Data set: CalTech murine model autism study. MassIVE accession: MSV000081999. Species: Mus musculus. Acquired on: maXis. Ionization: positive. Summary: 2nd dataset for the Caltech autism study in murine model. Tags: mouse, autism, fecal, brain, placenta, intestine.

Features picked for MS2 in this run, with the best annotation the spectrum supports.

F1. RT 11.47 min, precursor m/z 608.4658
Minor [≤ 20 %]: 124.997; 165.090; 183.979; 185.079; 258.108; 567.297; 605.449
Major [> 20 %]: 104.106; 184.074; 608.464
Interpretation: Lipid: LPC 24:0 (C32H66NO7P, [M+H]+). The spectrum gives chain length, not branching or attachment site.
Annotated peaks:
608.464 = C32H67NO7P+ precursor
184.074 = C5H15NO4P+
165.090 = C10H13O2+
104.106 = C5H14NO+

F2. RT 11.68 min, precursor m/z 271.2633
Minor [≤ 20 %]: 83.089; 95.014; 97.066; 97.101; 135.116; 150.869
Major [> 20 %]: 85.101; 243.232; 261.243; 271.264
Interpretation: Ion C17H35O2+, likely [M+H]+ of C17H34O2; structure open. Class: Fatty Acyls.
Annotated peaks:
271.264 = C17H35O2+ precursor
243.232 = C15H31O2+
135.116 = C10H15+
97.101 = C7H13+
85.101 = C6H13+
Structure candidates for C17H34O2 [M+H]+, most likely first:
Ethyl pentadecanoate, CCCCCCCCCCCCCCC(=O)OCC: 0.43
none of these: 0.57

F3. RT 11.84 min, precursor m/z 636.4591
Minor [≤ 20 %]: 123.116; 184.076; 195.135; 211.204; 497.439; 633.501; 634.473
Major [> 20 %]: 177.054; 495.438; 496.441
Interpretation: Composition C33H67NO8P+; not identified further. Class: Glycerophospholipids.
Annotated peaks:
495.438 = C31H59O4+
184.076 = C12H10NO+
177.054 = C10H9O3+
123.116 = C9H15+

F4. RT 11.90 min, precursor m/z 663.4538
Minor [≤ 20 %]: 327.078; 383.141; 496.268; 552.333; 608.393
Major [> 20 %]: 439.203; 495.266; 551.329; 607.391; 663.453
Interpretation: Neutral formula C42H63O4P ([M+H]+); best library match Tris(2,4-di-tert-butylphenyl)phosphate, SMILES CC(C)(C)c1ccc(OP(=O)(Oc2ccc(C(C)(C)C)cc2C(C)(C)C)Oc2ccc(C(C)(C)C)cc2C(C)(C)C)c(C(C)(C)C)c1. Stereochemistry is not determined.
Annotated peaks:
663.453 = C42H64O4P+ precursor
607.391 = C38H56O4P+
551.329 = C34H48O4P+
495.266 = C30H40O4P+
439.203 = C26H32O4P+
383.141 = C22H24O4P+
327.078 = C18H16O4P+

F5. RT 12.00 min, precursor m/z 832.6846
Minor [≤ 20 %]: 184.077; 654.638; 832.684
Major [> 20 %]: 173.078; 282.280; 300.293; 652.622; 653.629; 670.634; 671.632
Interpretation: Ion C47H94NO10+, likely [M+H]+ of C47H93NO10; structure open. Class: Sphingolipids.
Annotated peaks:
832.684 = C47H94NO10+ precursor
671.632 = C45H83O3+
670.634 = C41H84NO5+
654.638 = C41H84NO4+
652.622 = C41H82NO4+

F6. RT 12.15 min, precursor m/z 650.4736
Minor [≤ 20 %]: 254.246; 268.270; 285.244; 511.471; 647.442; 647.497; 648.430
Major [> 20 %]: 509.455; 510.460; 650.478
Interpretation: PE 29:0, C34H68NO8P, [M+H]+; phosphatidylethanolamine by its class-specific fragments.
Annotated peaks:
650.478 = C34H69NO8P+ precursor
509.455 = C32H61O4+

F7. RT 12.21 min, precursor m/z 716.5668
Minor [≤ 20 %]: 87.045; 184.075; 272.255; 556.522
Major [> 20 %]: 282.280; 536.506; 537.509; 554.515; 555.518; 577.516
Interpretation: Ion C40H78NO9+, likely [M+H]+ of C40H77NO9; structure open.
Annotated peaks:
577.516 = C37H69O4+
554.515 = C34H68NO4+
282.280 = C18H36NO+
184.075 = C12H10NO+
87.045 = C4H7O2+

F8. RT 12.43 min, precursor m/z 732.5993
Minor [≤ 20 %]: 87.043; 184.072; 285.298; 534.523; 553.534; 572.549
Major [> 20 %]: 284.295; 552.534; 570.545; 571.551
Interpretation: Ion C41H82NO9+, likely [M+H]+ of C41H81NO9; structure open. Class: Sphingolipids.
Annotated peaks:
570.545 = C35H72NO4+
553.534 = C39H69O+
552.534 = C35H70NO3+
534.523 = C35H68NO2+
284.295 = C18H38NO+
